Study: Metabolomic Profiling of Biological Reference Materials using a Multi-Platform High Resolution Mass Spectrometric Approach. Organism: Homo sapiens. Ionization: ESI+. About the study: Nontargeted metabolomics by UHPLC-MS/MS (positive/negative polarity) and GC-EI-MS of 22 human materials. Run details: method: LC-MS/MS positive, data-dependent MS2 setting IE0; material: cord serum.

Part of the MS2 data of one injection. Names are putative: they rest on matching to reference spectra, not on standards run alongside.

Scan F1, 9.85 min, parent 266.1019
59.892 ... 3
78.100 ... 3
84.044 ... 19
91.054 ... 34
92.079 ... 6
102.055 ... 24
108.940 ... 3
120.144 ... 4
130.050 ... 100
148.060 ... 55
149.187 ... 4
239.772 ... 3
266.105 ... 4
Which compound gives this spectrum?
[M+H]+, C13H15NO5, O=C(O)CCC(NC(=O)Cc1ccccc1)C(=O)O, N-Phenylacetylglutamic acid [level 2]. (Carboxylic acids and derivatives).
Fragment ions: 266.105 = precursor; 148.060 = C5H10NO4+; 130.050 = C5H8NO3+; 102.055 = C4H8NO2+; 91.054 = C7H7+ benzyl/tropylium; 84.044 = C4H6NO+

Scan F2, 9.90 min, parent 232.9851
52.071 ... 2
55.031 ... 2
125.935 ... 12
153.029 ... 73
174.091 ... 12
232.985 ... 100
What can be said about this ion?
No annotation.

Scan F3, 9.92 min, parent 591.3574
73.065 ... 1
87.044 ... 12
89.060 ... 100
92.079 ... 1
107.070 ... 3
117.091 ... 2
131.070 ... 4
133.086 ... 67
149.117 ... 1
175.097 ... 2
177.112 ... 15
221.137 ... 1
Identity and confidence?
HO-PEG13-OH, C26H54O14, [M+H]+, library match (level 2). SMILES OCCOCCOCCOCCOCCOCCOCCOCCOCCOCCOCCOCCOCCO.
Fragment ions: 221.137 = C10H21O5+; 177.112 = C8H17O4+; 175.097 = C8H15O4+; 133.086 = C6H13O3+; 131.070 = C6H11O3+; 117.091 = C6H13O2+; 89.060 = C4H9O2+; 87.044 = C4H7O2+

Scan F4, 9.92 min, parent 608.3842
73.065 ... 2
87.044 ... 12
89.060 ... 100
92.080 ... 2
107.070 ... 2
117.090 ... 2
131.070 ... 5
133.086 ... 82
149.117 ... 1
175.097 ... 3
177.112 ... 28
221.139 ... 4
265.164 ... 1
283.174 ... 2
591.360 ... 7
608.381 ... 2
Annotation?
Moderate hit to HO-PEG13-OH, C(CO)OCCOCCOCCOCCOCCOCCOCCOCCOCCOCCOCCOCCO; C26H54O14 as [M+NH4]+. The formula is firmer than the structure.
Fragment ions: 608.381 = precursor; 265.164 = C12H25O6+; 221.139 = C10H21O5+; 177.112 = C8H17O4+; 133.086 = C6H13O3+; 117.090 = C6H13O2+; 89.060 = C4H9O2+; 87.044 = C4H7O2+; 73.065 = C4H9O+

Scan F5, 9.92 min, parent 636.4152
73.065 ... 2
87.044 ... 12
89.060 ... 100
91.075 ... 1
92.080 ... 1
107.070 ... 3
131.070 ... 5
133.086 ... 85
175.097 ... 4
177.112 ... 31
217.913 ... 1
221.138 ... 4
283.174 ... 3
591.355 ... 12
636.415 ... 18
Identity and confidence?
C28H62NO14+; most likely C28H58O14 as [M+NH4]+. No structure assigned. Likely class: Organooxygen compounds. (p = 0.94).
Fragment ions: 636.415 = precursor; 177.112 = C8H17O4+; 133.086 = C6H13O3+; 131.070 = C6H11O3+; 89.060 = C4H9O2+; 87.044 = C4H7O2+
Chance of each structure for C28H58O14 [M+NH4]+: CCOCCOCCOCCOCCOCCOCCOCCOCCOCCOCCOCCOCCOCCO 19%; OCCOCCOCCOCCOCCOCCOCCCCOCCOCCOCCOCCOCCOCCO (in silico) 13%; none of these 68%

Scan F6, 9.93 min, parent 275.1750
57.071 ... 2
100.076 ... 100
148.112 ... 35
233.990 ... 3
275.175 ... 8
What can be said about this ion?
C16H23N2O2+; most likely C16H22N2O2 as [M+H]+. No structure assigned. (p = 0.90).
Fragment ions: 275.175 = precursor; 148.112 = C10H14N+; 100.076 = C5H10NO+

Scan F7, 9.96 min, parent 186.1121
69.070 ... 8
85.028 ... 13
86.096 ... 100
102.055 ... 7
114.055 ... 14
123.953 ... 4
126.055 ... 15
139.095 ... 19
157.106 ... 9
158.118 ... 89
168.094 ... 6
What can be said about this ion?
Ion formula C9H16NO3+; adduct and structure open. (p = 1.00).
Fragment ions: 158.118 = C8H16NO2+ (CO lost); 126.055 = C6H8NO2+ (C3H8O lost); 114.055 = C5H8NO2+ (C4H8O lost); 102.055 = C4H8NO2+ (C5H8O lost); 86.096 = C5H12N+; 85.028 = C4H5O2+; 69.070 = C5H9+

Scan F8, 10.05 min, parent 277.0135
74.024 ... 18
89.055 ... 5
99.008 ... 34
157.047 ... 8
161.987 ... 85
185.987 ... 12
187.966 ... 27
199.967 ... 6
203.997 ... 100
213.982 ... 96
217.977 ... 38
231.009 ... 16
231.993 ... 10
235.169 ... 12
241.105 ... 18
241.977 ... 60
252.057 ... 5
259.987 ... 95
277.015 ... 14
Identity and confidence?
C10H11Cl2N2O3+; most likely C10H10Cl2N2O3 as [M+H]+. No structure assigned. (p = 0.99).
Fragment ions: 277.015 = precursor; 259.987 = C10H8Cl2NO3+ (NH3 lost); 241.977 = C10H6Cl2NO2+ (H2O + NH3 lost); 231.993 = C9H8Cl2NO2+ (CH3NO lost); 231.009 = C9H9Cl2N2O+ (CH2O2 lost); 217.977 = C8H6Cl2NO2+ (C2H5NO lost); 213.982 = C9H6Cl2NO+ (CH5NO2 lost); 203.997 = C8H8Cl2NO+ (C2H3NO2 lost); 199.967 = C8H4Cl2NO+ (C2H7NO2 lost); 187.966 = C7H4Cl2NO+ (C3H7NO2 lost); 185.987 = C8H6Cl2N+ (C2H5NO3 lost); 161.987 = C6H6Cl2N+; 99.008 = C4H3O3+; 74.024 = C2H4NO2+
Chance of each structure for C10H10Cl2N2O3 [M+H]+: Nc1cc(Cl)c(Cl)cc1C(=O)CC(N)C(=O)O (in silico) 6%; Nc1c(Cl)cc(Cl)cc1C(=O)CC(N)C(=O)O (in silico) 6%; none of these 88%
